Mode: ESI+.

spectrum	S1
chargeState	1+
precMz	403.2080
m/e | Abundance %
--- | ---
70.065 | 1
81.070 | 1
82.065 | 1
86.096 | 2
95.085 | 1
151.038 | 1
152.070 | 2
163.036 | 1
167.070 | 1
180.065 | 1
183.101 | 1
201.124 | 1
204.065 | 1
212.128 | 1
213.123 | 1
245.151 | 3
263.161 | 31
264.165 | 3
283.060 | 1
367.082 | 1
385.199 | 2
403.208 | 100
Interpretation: Ion C21H32NaO6+, likely [M+Na]+ of C21H32O6; structure open. Estimated probability 0.93. Retention 3.6 min.
Annotated peaks: 403.208 = C21H32NaO6+ precursor | 385.199 = C21H30NaO5+ (H2O lost) | 263.161 = C14H24NaO3+ | 245.151 = C14H22NaO2+

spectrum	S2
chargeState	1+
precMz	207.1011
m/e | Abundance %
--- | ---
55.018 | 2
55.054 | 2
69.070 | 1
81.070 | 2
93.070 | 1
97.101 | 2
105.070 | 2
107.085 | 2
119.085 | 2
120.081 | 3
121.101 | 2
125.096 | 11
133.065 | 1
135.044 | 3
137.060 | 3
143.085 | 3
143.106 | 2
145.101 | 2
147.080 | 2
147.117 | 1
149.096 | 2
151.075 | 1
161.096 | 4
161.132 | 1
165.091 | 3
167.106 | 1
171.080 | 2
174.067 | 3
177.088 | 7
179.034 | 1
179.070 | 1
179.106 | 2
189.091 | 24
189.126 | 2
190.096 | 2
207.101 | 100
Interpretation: Precursor ion composition C12H15O3+; no structure assigned. Retention 3.5 min.
Annotated peaks: 207.101 = C12H15O3+ precursor | 189.091 = C12H13O2+ (H2O lost) | 179.106 = C11H15O2+ (CO lost) | 179.070 = C10H11O3+ (C2H4 lost) | 174.067 = C11H10O2+• | 171.080 = C12H11O+ (2 H2O lost) | 165.091 = C10H13O2+ (C2H2O lost) | 161.096 = C11H13O+ (CH2O2 lost) | 151.075 = C9H11O2+ (C3H4O lost) | 149.096 = C10H13O+ (C2H2O2 lost) | 147.080 = C10H11O+ (C2H4O2 lost) | 145.101 = C11H13+ (CH2O3 lost) | 143.085 = C11H11+ (CH2O2 + H2O lost) | 137.060 = C8H9O2+ (C4H6O lost) | 135.044 = C8H7O2+ (C4H8O lost) | 133.065 = C9H9O+ (C3H6O2 lost) | 125.096 = C8H13O+ (C4H2O2 lost) | 121.101 = C9H13+ (C3H2O3 lost) | 119.085 = C9H11+ (C3H4O3 lost) | 107.085 = C8H11+ | 105.070 = C8H9+ | 93.070 = C7H9+ | 81.070 = C6H9+ | 69.070 = C5H9+ | 55.054 = C4H7+ | 55.018 = C3H3O+

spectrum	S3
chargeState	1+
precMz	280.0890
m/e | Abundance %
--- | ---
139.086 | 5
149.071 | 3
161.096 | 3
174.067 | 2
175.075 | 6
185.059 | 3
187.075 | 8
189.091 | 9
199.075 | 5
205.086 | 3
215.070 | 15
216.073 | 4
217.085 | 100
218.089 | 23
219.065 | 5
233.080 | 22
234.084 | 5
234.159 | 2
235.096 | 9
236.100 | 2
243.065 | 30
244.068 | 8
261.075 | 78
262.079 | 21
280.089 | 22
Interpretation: Unknown. Retention 3.5 min.

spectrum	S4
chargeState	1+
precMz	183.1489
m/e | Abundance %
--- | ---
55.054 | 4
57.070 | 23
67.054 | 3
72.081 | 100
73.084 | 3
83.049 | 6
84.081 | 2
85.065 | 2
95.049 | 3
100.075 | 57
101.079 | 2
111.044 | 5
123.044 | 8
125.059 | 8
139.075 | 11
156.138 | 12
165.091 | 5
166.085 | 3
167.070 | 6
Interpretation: Composition C10H19N2O+; not identified further. Estimated probability 1.00. Retention 3.6 min.
Annotated peaks: 156.138 = C9H18NO+ (HCN lost) | 100.075 = C5H10NO+ (C5H9N lost) | 83.049 = C5H7O+ | 72.081 = C4H10N+ | 57.070 = C4H9+

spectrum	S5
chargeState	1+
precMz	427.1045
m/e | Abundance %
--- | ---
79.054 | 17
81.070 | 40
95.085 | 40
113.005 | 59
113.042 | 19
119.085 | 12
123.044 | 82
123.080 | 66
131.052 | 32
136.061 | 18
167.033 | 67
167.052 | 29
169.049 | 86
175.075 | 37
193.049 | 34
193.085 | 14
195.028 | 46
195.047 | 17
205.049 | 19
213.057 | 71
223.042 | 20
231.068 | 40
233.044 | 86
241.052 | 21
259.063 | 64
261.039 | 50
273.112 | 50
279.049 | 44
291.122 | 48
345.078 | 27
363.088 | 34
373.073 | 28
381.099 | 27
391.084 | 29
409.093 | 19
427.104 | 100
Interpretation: Composition C19H23O9S+; not identified further. Estimated probability 0.99. Retention 3.4 min.
Annotated peaks: 427.104 = C19H23O9S+ precursor | 409.093 = C19H21O8S+ (H2O lost) | 391.084 = C19H19O7S+ (2 H2O lost) | 381.099 = C18H21O7S+ (CH2O2 lost) | 373.073 = C19H17O6S+ (3 H2O lost) | 363.088 = C18H19O6S+ (CH2O2 + H2O lost) | 345.078 = C18H17O5S+ (CH6O4 lost) | 291.122 = C16H19O5+ | 279.049 = C13H11O7+ | 273.112 = C16H17O4+ | 261.039 = C13H9O6+ | 259.063 = C11H15O5S+ | 241.052 = C11H13O4S+ | 233.044 = C12H9O5+ | 231.068 = C10H15O4S+ | 223.042 = C11H11O3S+ | 213.057 = C10H13O3S+ | 205.049 = C11H9O4+ | 195.047 = C10H11O2S+ | 195.028 = C9H7O5+ | 193.085 = C11H13O3+ | 193.049 = C10H9O4+ | 175.075 = C11H11O2+ | 169.049 = C8H9O4+ | 167.052 = C9H11OS+ | 167.033 = C8H7O4+ | 131.052 = C6H11OS+ | 123.080 = C8H11O+ | 123.044 = C7H7O2+ | 119.085 = C9H11+ | 113.042 = C6H9S+ | 113.005 = C5H5OS+ | 95.085 = C7H11+ | 81.070 = C6H9+ | 79.054 = C6H7+

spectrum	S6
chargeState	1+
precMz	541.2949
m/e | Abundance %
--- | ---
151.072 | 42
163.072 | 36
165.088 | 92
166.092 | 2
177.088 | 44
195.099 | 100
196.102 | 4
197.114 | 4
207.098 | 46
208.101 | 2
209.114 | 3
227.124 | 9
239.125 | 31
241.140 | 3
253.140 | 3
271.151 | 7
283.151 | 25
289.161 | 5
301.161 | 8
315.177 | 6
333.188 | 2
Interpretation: No confident match or formula. Retention 3.6 min.

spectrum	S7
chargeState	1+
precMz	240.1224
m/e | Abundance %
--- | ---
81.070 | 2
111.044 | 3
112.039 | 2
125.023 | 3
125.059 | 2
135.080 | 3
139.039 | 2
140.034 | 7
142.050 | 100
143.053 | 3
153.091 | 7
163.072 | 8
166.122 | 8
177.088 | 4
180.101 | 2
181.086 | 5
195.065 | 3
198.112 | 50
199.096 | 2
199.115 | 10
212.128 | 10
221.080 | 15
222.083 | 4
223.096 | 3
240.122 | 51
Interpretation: Ion C12H18NO4+, likely [M+H]+ of C12H17NO4; structure open. Estimated probability 0.94. Retention 3.6 min.
Ranked candidates for C12H17NO4 [M+H]+: Dihydroisoflavipucine, Cc1cc2c(c(=O)[nH]1)OC(C(O)CC(C)C)O2 11% | not listed 89%
Annotated peaks: 240.122 = C12H18NO4+ precursor | 212.128 = C11H18NO3+ (CO lost) | 198.112 = C10H16NO3+ (C2H2O lost) | 181.086 = C10H13O3+ (C2H5NO lost) | 166.122 = C10H16NO+ (C2H2O3 lost) | 153.091 = C9H13O2+ (C3H5NO2 lost) | 142.050 = C6H8NO3+ (C6H10O lost) | 140.034 = C6H6NO3+

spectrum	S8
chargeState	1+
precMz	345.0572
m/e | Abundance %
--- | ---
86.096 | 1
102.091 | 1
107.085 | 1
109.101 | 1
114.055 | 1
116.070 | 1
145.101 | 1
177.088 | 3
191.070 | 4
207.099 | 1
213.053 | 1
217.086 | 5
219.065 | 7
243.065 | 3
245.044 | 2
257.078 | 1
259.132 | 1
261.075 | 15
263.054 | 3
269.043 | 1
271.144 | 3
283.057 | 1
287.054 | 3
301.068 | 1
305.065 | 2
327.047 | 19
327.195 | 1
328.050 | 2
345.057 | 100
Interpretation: Ion C15H14NaO8+, likely [M+Na]+ of C15H14O8; structure open. Estimated probability 0.73. Retention 3.6 min.
Ranked candidates for C15H14O8 [M+Na]+: COc1cc(O)c(C(=O)O)c(C2=CC(=O)OC2(C)CC(=O)O)c1 27% | Altenuic acid IV, COc1cc(O)c(C(=O)O)c(C(=CC(=O)O)C(C)=CC(=O)O)c1 12% | COc1cc(O)c2c(c1)C(=CC(=O)O)C(C)(CC(=O)O)OC2=O 3% | not listed 58%
Annotated peaks: 345.057 = C15H14NaO8+ precursor | 327.047 = C15H12NaO7+ (H2O lost) | 305.065 = C15H13O7+ (HNaO lost) | 301.068 = C14H14NaO6+ (CO2 lost) | 287.054 = C15H11O6+ (H3NaO2 lost) | 283.057 = C14H12NaO5+ (CH2O3 lost) | 269.043 = C15H9O5+ (H5NaO3 lost) | 263.054 = C13H11O6+ (C2H3NaO2 lost) | 261.075 = C14H13O5+ (CHNaO3 lost) | 257.078 = C13H14NaO4+ (C2O4 lost) | 245.044 = C13H9O5+ | 243.065 = C14H11O4+ | 219.065 = C12H11O4+ | 217.086 = C13H13O3+ | 191.070 = C11H11O3+ | 145.101 = C11H13+

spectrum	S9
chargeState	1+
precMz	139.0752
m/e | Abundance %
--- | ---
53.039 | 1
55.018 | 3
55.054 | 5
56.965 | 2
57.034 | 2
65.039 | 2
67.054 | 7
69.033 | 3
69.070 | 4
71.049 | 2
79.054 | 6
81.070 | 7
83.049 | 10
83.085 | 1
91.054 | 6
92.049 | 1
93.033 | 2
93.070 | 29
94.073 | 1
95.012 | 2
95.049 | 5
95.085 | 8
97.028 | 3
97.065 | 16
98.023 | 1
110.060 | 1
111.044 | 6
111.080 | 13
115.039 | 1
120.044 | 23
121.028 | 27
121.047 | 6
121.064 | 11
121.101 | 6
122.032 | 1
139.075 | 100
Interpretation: Composition C8H11O2+; not identified further. Estimated probability 1.00. Retention 3.4 min.
Annotated peaks: 139.075 = C8H11O2+ precursor | 121.064 = C8H9O+ (H2O lost) | 111.080 = C7H11O+ (CO lost) | 111.044 = C6H7O2+ (C2H4 lost) | 97.065 = C6H9O+ (C2H2O lost) | 97.028 = C5H5O2+ (C3H6 lost) | 95.085 = C7H11+ (CO2 lost) | 95.049 = C6H7O+ (C2H4O lost) | 95.012 = C5H3O2+ (C3H8 lost) | 93.070 = C7H9+ (CH2O2 lost) | 93.033 = C6H5O+ (C2H6O lost) | 91.054 = C7H7+ (CH4O2 lost) | 83.049 = C5H7O+ (C3H4O lost) | 81.070 = C6H9+ (C2H2O2 lost) | 79.054 = C6H7+ (C2H4O2 lost) | 71.049 = C4H7O+ (C4H4O lost) | 69.070 = C5H9+ (C3H2O2 lost) | 69.033 = C4H5O+ (C4H6O lost) | 67.054 = C5H7+ (C3H4O2 lost) | 65.039 = C5H5+ (C3H6O2 lost) | 57.034 = C3H5O+ (C5H6O lost) | 55.054 = C4H7+ (C4H4O2 lost) | 55.018 = C3H3O+ (C5H8O lost)

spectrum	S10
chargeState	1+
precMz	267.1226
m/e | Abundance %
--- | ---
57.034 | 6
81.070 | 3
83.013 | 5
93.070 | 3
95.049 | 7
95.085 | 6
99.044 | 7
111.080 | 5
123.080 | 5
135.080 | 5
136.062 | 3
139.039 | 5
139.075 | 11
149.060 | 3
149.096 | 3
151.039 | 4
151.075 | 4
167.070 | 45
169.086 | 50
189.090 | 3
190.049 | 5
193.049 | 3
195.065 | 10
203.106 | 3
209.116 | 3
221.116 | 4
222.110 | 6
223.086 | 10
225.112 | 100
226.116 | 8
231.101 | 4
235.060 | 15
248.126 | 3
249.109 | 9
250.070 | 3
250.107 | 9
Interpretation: Composition C14H19O5+; not identified further. Estimated probability 1.00. Retention 3.5 min.
Annotated peaks: 231.101 = C14H15O3+ (2 H2O lost) | 225.112 = C12H17O4+ (C2H2O lost) | 195.065 = C10H11O4+ (C4H8O lost) | 169.086 = C9H13O3+ (C5H6O2 lost) | 167.070 = C9H11O3+ | 151.075 = C9H11O2+ | 139.075 = C8H11O2+ | 139.039 = C7H7O3+ | 135.080 = C9H11O+ | 123.080 = C8H11O+ | 111.080 = C7H11O+ | 99.044 = C5H7O2+ | 95.085 = C7H11+ | 95.049 = C6H7O+ | 83.013 = C4H3O2+ | 57.034 = C3H5O+

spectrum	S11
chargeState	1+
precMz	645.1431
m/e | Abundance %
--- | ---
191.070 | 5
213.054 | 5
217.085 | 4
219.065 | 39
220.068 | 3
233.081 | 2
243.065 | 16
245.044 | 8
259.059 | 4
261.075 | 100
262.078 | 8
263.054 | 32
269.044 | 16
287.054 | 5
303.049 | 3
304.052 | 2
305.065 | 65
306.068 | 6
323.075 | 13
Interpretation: Composition C30H29O16+; not identified further. Estimated probability 0.94. Retention 3.6 min.
Annotated peaks: 323.075 = C15H15O8+ | 305.065 = C15H13O7+ | 287.054 = C15H11O6+ | 269.044 = C15H9O5+ | 263.054 = C13H11O6+ | 261.075 = C14H13O5+ | 259.059 = C14H11O5+ | 245.044 = C13H9O5+ | 243.065 = C14H11O4+ | 219.065 = C12H11O4+ | 213.054 = C13H9O3+ | 191.070 = C11H11O3+

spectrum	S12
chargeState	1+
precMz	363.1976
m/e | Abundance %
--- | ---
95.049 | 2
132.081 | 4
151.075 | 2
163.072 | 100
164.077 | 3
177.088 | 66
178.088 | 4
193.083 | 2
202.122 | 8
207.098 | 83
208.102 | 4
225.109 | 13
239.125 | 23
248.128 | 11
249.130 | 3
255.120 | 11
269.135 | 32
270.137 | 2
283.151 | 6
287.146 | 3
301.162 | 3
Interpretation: Ion C13H27N6O6+, likely [M+H]+ of C13H26N6O6; structure open. Likely class: Organonitrogen compounds. Estimated probability 0.93. Retention 3.4 min.
Ranked candidates for C13H26N6O6 [M+H]+: COCN(CO)c1nc(N(CO)COC)nc(N(COC)COC)n1 46% | COCN(COC)c1nc(N(CO)CO)nc(N(COC)COC)n1 23% | not listed 31%
Annotated peaks: 283.151 = C11H19N6O3+ (C2H8O3 lost) | 269.135 = C10H17N6O3+ (C3H10O3 lost) | 177.088 = C7H9N6+ | 163.072 = C6H7N6+ | 132.081 = C9H10N+

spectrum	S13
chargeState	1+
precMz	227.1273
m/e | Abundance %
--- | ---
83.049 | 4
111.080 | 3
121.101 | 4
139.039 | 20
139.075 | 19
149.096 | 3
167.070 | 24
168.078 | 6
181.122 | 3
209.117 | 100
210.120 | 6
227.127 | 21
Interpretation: Ion C12H19O4+, likely [M+H]+ of C12H18O4; structure open. Likely class: Pyrans. Estimated probability 1.00. Retention 3.6 min.
Ranked candidates for C12H18O4 [M+H]+: Scopupyrone, COc1cc(C(C)CC(C)O)oc(=O)c1C 31% | not listed 69%
Annotated peaks: 227.127 = C12H19O4+ precursor | 209.117 = C12H17O3+ (H2O lost) | 167.070 = C9H11O3+ (C3H8O lost) | 139.075 = C8H11O2+ (C4H8O2 lost) | 139.039 = C7H7O3+ (C5H12O lost)

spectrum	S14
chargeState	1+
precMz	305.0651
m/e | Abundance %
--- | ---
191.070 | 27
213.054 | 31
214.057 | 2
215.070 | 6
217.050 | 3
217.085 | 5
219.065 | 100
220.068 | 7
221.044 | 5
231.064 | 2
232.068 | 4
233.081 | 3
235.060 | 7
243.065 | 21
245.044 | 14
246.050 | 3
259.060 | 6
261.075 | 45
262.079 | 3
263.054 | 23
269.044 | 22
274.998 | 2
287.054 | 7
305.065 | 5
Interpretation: Composition C15H13O7+; not identified further. Estimated probability 1.00. Retention 3.6 min.
Annotated peaks: 305.065 = C15H13O7+ precursor | 287.054 = C15H11O6+ (H2O lost) | 269.044 = C15H9O5+ (2 H2O lost) | 263.054 = C13H11O6+ (C2H2O lost) | 261.075 = C14H13O5+ (CO2 lost) | 259.060 = C14H11O5+ (CH2O2 lost) | 245.044 = C13H9O5+ (C2H4O2 lost) | 243.065 = C14H11O4+ (CH2O3 lost) | 235.060 = C12H11O5+ (C3H2O2 lost) | 221.044 = C11H9O5+ (C4H4O2 lost) | 219.065 = C12H11O4+ (C3H2O3 lost) | 217.085 = C13H13O3+ (C2O4 lost) | 215.070 = C13H11O3+ (C2H2O4 lost) | 213.054 = C13H9O3+ (C2H4O4 lost) | 191.070 = C11H11O3+

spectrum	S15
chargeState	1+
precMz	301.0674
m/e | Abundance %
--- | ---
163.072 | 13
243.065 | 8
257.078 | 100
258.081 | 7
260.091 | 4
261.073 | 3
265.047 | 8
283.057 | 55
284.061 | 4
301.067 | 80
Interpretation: Ion C14H14NaO6+, likely [M+Na]+ of C14H14O6; structure open. Estimated probability 0.97. Retention 3.5 min.
Ranked candidates for C14H14O6 [M+Na]+: Alternarienonic acid, COc1cc(O)c(C(=O)O)c(C2=C(C)CC(O)C2=O)c1 12% | COc1cc(O)c2c(c1)C(C(=O)O)=C(C)CC(O)C2=O 3% | not listed 85%
Annotated peaks: 301.067 = C14H14NaO6+ precursor | 283.057 = C14H12NaO5+ (H2O lost) | 257.078 = C13H14NaO4+ (CO2 lost) | 243.065 = C14H11O4+ (H3NaO2 lost)

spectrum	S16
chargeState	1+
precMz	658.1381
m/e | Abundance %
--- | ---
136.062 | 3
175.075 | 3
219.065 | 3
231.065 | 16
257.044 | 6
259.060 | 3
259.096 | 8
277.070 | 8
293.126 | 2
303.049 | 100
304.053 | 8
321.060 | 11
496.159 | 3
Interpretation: Unknown. Retention 3.5 min.

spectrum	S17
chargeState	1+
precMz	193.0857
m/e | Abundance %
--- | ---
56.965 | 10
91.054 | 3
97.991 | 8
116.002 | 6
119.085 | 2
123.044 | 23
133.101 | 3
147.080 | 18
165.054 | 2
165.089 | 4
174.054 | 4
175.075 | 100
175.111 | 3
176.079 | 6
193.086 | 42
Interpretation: Ion C11H13O3+, likely [M+H]+ of C11H12O3; structure open. Estimated probability 0.95. Retention 3.6 min.
Annotated peaks: 193.086 = C11H13O3+ precursor | 175.075 = C11H11O2+ (H2O lost) | 147.080 = C10H11O+ (CH2O2 lost) | 123.044 = C7H7O2+ (C4H6O lost)

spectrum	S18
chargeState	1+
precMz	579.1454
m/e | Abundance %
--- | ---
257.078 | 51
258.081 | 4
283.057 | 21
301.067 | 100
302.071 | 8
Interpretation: Composition C28H28NaO12+; not identified further. Estimated probability 0.97. Retention 3.5 min.
Annotated peaks: 301.067 = C14H14NaO6+ | 283.057 = C14H12NaO5+ | 257.078 = C13H14NaO4+

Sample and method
Acquired on: Q Exactive
Sample: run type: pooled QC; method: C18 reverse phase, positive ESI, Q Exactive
Dataset: Chemical and Genetic Fungal Diversity
Keywords: LCMS, ALTERNARIA
